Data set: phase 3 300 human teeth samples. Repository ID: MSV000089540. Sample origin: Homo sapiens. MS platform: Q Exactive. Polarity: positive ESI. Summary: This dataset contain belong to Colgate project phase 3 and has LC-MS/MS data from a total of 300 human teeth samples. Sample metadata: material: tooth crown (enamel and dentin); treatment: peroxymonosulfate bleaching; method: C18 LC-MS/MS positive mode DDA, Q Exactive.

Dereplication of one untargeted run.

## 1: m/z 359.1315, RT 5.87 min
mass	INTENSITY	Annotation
68.998	0.22	C3HO2+
105.034	0.19	C7H5O+
111.044	0.36	C6H7O2+
123.081	0.06
163.076	0.61	C10H11O2+
179.053	0.06	C10H11OS+
193.033	0.11	C10H9O2S+
197.064	0.06	C10H13O2S+
289.054	0.07	C15H13O4S+ loss of C5H10
299.075	0.13	C17H15O3S+ loss of C3H8O
316.077	0.16	C17H16O4S+•
317.084	0.10	C17H17O4S+ loss of C3H6
318.091	0.07
331.100	0.18	C18H19O4S+ loss of C2H4
331.137	0.24	C19H23O3S+ loss of CO
341.122	0.07	C20H21O3S+ loss of H2O
344.110	0.07	C19H20O4S+•
359.132	1.00	precursor
-> Best ion formula, uncertain: C20H23O4S+.

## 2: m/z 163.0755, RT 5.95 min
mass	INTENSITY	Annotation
95.049	0.02
105.034	1.00	C7H5O+ loss of C3H6O
106.037	0.15
163.076	0.33	precursor
-> Ion formula C10H11O2+; adduct and structure open. Possibly formed in the source.

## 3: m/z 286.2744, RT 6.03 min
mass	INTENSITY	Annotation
69.070	0.55	C5H9+
81.070	0.16	C6H9+
83.086	0.30	C6H11+
95.086	0.33	C7H11+
97.102	0.20	C7H13+
109.102	1.00	C8H13+
111.117	0.27	C8H15+
121.102	0.19	C9H13+
123.117	0.88	C9H15+
127.112	0.38	C8H15O+
135.117	0.26	C10H15+
137.133	0.57	C10H17+
149.133	0.27	C11H17+
151.148	0.14	C11H19+
163.149	0.26
177.164	0.21
191.180	0.37	C14H23+ loss of C3H13NO2
233.227	0.22	C17H29+ loss of 2 H2O + NH3
-> Likely formula C17H32O2 ([M+NH4]+, ion C17H36NO2+).

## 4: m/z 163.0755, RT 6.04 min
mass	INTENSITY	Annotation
95.049	0.03
105.034	1.00	C7H5O+ loss of C3H6O
106.037	0.16
163.076	0.31	precursor
-> Ion formula C10H11O2+; adduct and structure open. Possibly formed in the source.

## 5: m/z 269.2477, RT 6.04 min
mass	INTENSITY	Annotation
69.070	0.54	C5H9+
81.070	0.20	C6H9+
83.086	0.26	C6H11+
85.065	0.12	C5H9O+
95.086	0.38	C7H11+
97.101	0.14	C7H13+
107.085	0.20	C8H11+
109.101	1.00	C8H13+
111.117	0.13	C8H15+
121.102	0.13	C9H13+
123.117	0.70	C9H15+
127.113	0.10	C8H15O+
135.117	0.23	C10H15+
137.133	0.32	C10H17+
149.133	0.27
163.148	0.14
177.164	0.10
191.180	0.17	C14H23+ loss of C3H10O2
-> Likely formula C17H32O2 ([M+H]+, ion C17H33O2+).
Possible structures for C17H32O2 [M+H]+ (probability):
- CC(O)CC1C(C)(O)CCC2C(C)(C)CCCC21C (0.16)
- none of these (0.84)

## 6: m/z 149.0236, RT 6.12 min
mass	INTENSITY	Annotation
53.071	0.02
105.034	0.08	C7H5O+ loss of CO2
121.029	0.16	C7H5O2+ loss of CO
140.062	0.02
149.024	1.00	precursor
-> Ion formula C8H5O3+; adduct and structure open.

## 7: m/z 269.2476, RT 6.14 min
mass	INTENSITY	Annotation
57.070	0.17	C4H9+
69.070	1.00	C5H9+
81.070	0.19	C6H9+
83.086	0.28	C6H11+
95.086	0.53	C7H11+
107.086	0.23	C8H11+
109.101	0.81	C8H13+
111.117	0.21	C8H15+
121.101	0.25	C9H13+
123.117	0.59	C9H15+
127.112	0.32	C8H15O+
135.117	0.15	C10H15+
137.133	0.28	C10H17+
149.133	0.45
151.148	0.21	C11H19+
163.148	0.23
165.164	0.18	C12H21+
191.180	0.15	C14H23+ loss of C3H10O2
-> Ion formula C17H33O2+; adduct and structure open.

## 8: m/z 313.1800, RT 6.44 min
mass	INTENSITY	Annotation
57.070	0.10	C4H9+
105.070	0.15	C8H9+
121.065	0.24	C8H9O+
135.081	0.29	C9H11O+
137.096	0.11	C9H13O+
147.081	0.15	C10H11O+
149.097	1.00	C10H13O+
159.081	0.17	C11H11O+
163.076	0.21	C10H11O2+
164.083	0.11	C10H12O2+•
165.091	0.17	C10H13O2+
181.084	0.10
197.060	0.57	C13H9O2+
211.076	0.10	C14H11O2+
215.071	0.75	C13H11O3+ loss of C7H14
239.107	0.08	C16H15O2+ loss of C4H10O
253.124	0.09	C17H17O2+ loss of C3H8O
271.133	0.10	C17H19O3+ loss of C3H6
-> Ion formula C20H25O3+; adduct and structure open.

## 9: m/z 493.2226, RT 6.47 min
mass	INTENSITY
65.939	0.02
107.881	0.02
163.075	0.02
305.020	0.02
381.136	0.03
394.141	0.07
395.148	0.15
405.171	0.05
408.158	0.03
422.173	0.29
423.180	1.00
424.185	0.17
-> Unassigned.

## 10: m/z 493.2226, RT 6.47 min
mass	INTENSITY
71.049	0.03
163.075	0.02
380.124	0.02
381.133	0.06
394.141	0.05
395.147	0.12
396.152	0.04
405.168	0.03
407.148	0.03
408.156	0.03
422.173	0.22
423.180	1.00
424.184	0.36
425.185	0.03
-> Unknown.

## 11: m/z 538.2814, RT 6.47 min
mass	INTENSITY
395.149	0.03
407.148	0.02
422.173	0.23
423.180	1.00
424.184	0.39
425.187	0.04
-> Unassigned.

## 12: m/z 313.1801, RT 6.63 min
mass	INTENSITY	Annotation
57.070	0.14	C4H9+
105.070	0.15	C8H9+
121.065	0.28	C8H9O+
135.081	0.29	C9H11O+
137.096	0.18	C9H13O+
147.081	0.34	C10H11O+
149.096	1.00	C10H13O+
159.081	0.23	C11H11O+
163.076	0.29	C10H11O2+
164.083	0.12	C10H12O2+•
181.084	0.28
197.060	0.47	C13H9O2+
211.076	0.32	C14H11O2+
215.070	0.64	C13H11O3+ loss of C7H14
225.127	0.14	C16H17O+ loss of C4H8O2
229.086	0.13	C14H13O3+ loss of C6H12
253.123	0.31	C17H17O2+ loss of C3H8O
271.134	0.30	C17H19O3+ loss of C3H6
-> Ion formula C20H25O3+; adduct and structure open.

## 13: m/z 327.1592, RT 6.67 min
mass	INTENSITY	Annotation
161.059	0.03	C10H9O2+
239.107	0.02	C16H15O2+ loss of C4H8O2
257.117	0.03	C16H17O3+ loss of C4H6O
267.102	0.04	C17H15O3+ loss of C3H8O
271.096	0.03	C16H15O4+ loss of C4H8
271.132	0.02
281.154	0.05	C19H21O2+ loss of CH2O2
284.102	0.01
284.141	0.06	C18H20O3+•
286.120	0.03
294.124	0.01
299.128	0.45	C18H19O4+ loss of C2H4
299.164	0.10	C19H23O3+ loss of CO
300.131	0.03
309.149	0.15	C20H21O3+ loss of H2O
310.151	0.02
312.136	0.12	C19H20O4+•
327.159	1.00	precursor
-> Ion formula C20H23O4+; adduct and structure open.

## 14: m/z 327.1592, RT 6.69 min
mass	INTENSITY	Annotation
161.060	0.03	C10H9O2+
239.107	0.03	C16H15O2+ loss of C4H8O2
267.102	0.05	C17H15O3+ loss of C3H8O
271.096	0.03	C16H15O4+ loss of C4H8
271.132	0.04
281.154	0.06	C19H21O2+ loss of CH2O2
284.139	0.06
285.145	0.03
286.120	0.05	C17H18O4+•
299.128	0.46	C18H19O4+ loss of C2H4
299.165	0.10	C19H23O3+ loss of CO
300.132	0.18
300.168	0.03
309.149	0.16	C20H21O3+ loss of H2O
310.152	0.07
312.136	0.12	C19H20O4+•
313.140	0.04
327.159	1.00	precursor
-> Likely formula C20H22O4 ([M+H]+, ion C20H23O4+).

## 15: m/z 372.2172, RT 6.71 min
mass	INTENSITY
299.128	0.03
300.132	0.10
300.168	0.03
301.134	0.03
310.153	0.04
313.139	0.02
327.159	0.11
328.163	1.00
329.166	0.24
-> No confident match or formula.

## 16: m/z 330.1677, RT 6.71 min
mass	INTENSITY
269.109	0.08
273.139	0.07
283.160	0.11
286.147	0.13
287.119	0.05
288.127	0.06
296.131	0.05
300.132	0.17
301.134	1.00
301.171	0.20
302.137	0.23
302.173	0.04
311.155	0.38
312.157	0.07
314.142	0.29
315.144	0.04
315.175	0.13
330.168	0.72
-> Unknown.

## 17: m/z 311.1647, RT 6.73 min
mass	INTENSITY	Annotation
75.901	0.04
78.974	0.05
80.948	0.04
107.967	0.05
123.042	0.07
123.081	0.05
134.179	0.06
197.096	0.11	C14H13O+
223.111	0.30	C16H15O+ loss of C4H8O2
227.107	0.10	C15H15O2+ loss of C5H8O
241.123	0.29	C16H17O2+ loss of C4H6O
250.097	0.06
251.107	1.00	C17H15O2+ loss of C3H8O
253.122	0.06	C17H17O2+ loss of C3H6O
268.146	0.08
269.117	0.14	C17H17O3+ loss of C3H6
293.155	0.13	C20H21O2+ loss of H2O
311.164	0.57	precursor
-> Ion formula C20H23O3+; adduct and structure open.

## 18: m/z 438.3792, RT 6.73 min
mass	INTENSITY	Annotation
89.060	1.00
133.086	0.70
134.090	0.02
151.097	0.06	C6H15O4+
177.113	0.07
195.123	0.04	C8H19O5+
239.149	0.19	C10H23O6+
-> Likely formula C23H48O6 ([M+NH4]+, ion C23H52NO6+). Likely class: Organooxygen compounds.
Possible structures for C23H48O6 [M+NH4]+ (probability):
- 2-[2-[2-[2-(2-tridecoxyethoxy)ethoxy]ethoxy]ethoxy]ethanol, CCCCCCCCCCCCCOCCOCCOCCOCCOCCO (0.13)
- CCCCCCCCCCCC(C)OCCOCCOCCOCCOCCO (in silico) (0.08)
- CCCCCCCC(CCCCC)OCCOCCOCCOCCOCCO (0.03)
- none of these (0.76)

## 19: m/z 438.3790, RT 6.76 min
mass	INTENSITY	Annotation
89.060	1.00
90.063	0.07
133.086	0.65
134.089	0.07
151.097	0.06	C6H15O4+
177.113	0.06
195.124	0.04	C8H19O5+
239.149	0.14	C10H23O6+
240.153	0.02
-> Likely formula C23H48O6 ([M+NH4]+, ion C23H52NO6+). Likely class: Organooxygen compounds.
Possible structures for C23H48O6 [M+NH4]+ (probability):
- 2-[2-[2-[2-(2-tridecoxyethoxy)ethoxy]ethoxy]ethoxy]ethanol, CCCCCCCCCCCCCOCCOCCOCCOCCOCCO (0.13)
- CCCCCCCCCCCC(C)OCCOCCOCCOCCOCCO (in silico) (0.08)
- CCCCCCCC(CCCCC)OCCOCCOCCOCCOCCO (0.03)
- none of these (0.76)

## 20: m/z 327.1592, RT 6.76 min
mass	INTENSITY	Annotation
134.999	0.02
239.108	0.02	C16H15O2+ loss of C4H8O2
267.101	0.03
271.133	0.03	C17H19O3+ loss of C3H4O
281.154	0.08	C19H21O2+ loss of CH2O2
284.141	0.06	C18H20O3+•
286.121	0.04
294.125	0.03
299.128	0.42	C18H19O4+ loss of C2H4
299.164	0.10	C19H23O3+ loss of CO
300.132	0.07
309.150	0.16	C20H21O3+ loss of H2O
312.135	0.10	C19H20O4+•
327.160	1.00	precursor
-> Ion formula C20H23O4+; adduct and structure open.

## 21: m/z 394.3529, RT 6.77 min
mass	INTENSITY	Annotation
89.060	1.00
90.063	0.06
107.070	0.07	C4H11O3+
133.086	0.51
134.090	0.05
151.097	0.10	C6H15O4+
177.112	0.07
195.123	0.42	C8H19O5+
196.126	0.07
-> Likely formula C21H44O5 ([M+NH4]+, ion C21H48NO5+). Likely class: Organooxygen compounds.
Possible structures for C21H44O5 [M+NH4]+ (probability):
- 2-[2-[2-(2-tridecoxyethoxy)ethoxy]ethoxy]ethanol, CCCCCCCCCCCCCOCCOCCOCCOCCO (0.13)
- 2-[2-[2-(2-tridecan-7-yloxyethoxy)ethoxy]ethoxy]ethanol, CCCCCCC(CCCCCC)OCCOCCOCCOCCO (0.06)
- CCCCCCCCCCCC(C)OCCOCCOCCOCCO (in silico) (0.04)
- none of these (0.77)

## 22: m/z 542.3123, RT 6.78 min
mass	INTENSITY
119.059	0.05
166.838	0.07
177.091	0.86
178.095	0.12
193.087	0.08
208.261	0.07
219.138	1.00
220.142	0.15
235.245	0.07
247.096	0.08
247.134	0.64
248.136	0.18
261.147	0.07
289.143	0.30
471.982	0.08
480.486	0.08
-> No annotation.

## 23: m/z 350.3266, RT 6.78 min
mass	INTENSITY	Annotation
71.086	0.03
89.060	1.00
107.070	0.06	C4H11O3+
133.086	0.17
151.097	0.77	C6H15O4+
152.100	0.03
173.865	0.02
241.305	0.02
-> Likely formula C19H40O4 ([M+NH4]+, ion C19H44NO4+). Likely class: Organooxygen compounds.
Possible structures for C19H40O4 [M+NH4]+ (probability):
- 2-[2-(2-tridecoxyethoxy)ethoxy]ethanol, CCCCCCCCCCCCCOCCOCCOCCO (0.50)
- 2-[2-(2-tridecan-2-yloxyethoxy)ethoxy]ethanol, CCCCCCCCCCCC(C)OCCOCCOCCO (0.09)
- none of these (0.41)

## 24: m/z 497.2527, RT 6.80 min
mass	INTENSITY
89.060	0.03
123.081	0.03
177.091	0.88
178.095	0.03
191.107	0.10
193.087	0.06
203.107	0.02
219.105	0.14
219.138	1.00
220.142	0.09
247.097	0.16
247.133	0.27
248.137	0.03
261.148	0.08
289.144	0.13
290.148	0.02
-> No annotation.

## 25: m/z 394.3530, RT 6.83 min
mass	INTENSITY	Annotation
57.070	0.07	C4H9+
59.050	0.03
71.086	0.08	C5H11+
85.101	0.02
89.060	1.00
97.065	0.05	C6H9O+
99.044	0.03
107.070	0.10	C4H11O3+
123.081	0.02
133.086	0.55
149.023	0.02
151.097	0.08	C6H15O4+
177.113	0.09
195.123	0.52	C8H19O5+
196.128	0.02
-> Likely formula C21H44O5 ([M+NH4]+, ion C21H48NO5+). Likely class: Organooxygen compounds.
Possible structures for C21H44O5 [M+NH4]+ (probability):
- 2-[2-[2-(2-tridecoxyethoxy)ethoxy]ethoxy]ethanol, CCCCCCCCCCCCCOCCOCCOCCOCCO (0.13)
- 2-[2-[2-(2-tridecan-7-yloxyethoxy)ethoxy]ethoxy]ethanol, CCCCCCC(CCCCCC)OCCOCCOCCOCCO (0.06)
- CCCCCCCCCCCC(C)OCCOCCOCCOCCO (in silico) (0.04)
- none of these (0.77)

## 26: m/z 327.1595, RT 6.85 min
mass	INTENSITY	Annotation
62.061	0.02
70.936	0.02
161.060	0.02	C10H9O2+
267.102	0.04	C17H15O3+ loss of C3H8O
271.133	0.03	C17H19O3+ loss of C3H4O
281.155	0.03	C19H21O2+ loss of CH2O2
284.142	0.03
286.121	0.03
299.129	0.35	C18H19O4+ loss of C2H4
299.162	0.05
300.132	0.04
309.150	0.13	C20H21O3+ loss of H2O
312.136	0.08	C19H20O4+•
327.159	1.00	precursor
-> Ion formula C20H23O4+; adduct and structure open.

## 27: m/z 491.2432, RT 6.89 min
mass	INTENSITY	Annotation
78.952	0.03
161.060	0.04	C10H9O2+
177.055	0.03	C10H9O3+
333.027	0.04
380.364	0.03
392.341	0.03
412.758	0.04
420.157	0.10	C25H24O6+•
431.185	0.04	C27H27O5+ loss of C3H8O
433.166	0.05	C26H25O6+ loss of C4H10
445.238	0.04	C29H33O4+ loss of CH2O2
448.189	0.15	C27H28O6+•
449.195	0.04
463.213	0.12	C28H31O6+ loss of C2H4
473.235	0.08	C30H33O5+ loss of H2O
476.220	0.09	C29H32O6+•
480.672	0.04
491.244	1.00	precursor
-> Precursor ion composition C30H35O6+; no structure assigned.

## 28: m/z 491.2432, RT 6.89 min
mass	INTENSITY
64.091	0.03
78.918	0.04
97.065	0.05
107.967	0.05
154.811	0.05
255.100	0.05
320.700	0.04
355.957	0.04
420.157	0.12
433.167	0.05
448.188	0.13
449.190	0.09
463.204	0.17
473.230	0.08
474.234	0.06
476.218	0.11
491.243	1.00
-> No confident match or formula.

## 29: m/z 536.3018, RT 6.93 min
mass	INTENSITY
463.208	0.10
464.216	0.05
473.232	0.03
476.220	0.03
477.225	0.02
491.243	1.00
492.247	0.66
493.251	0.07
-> No confident match or formula.
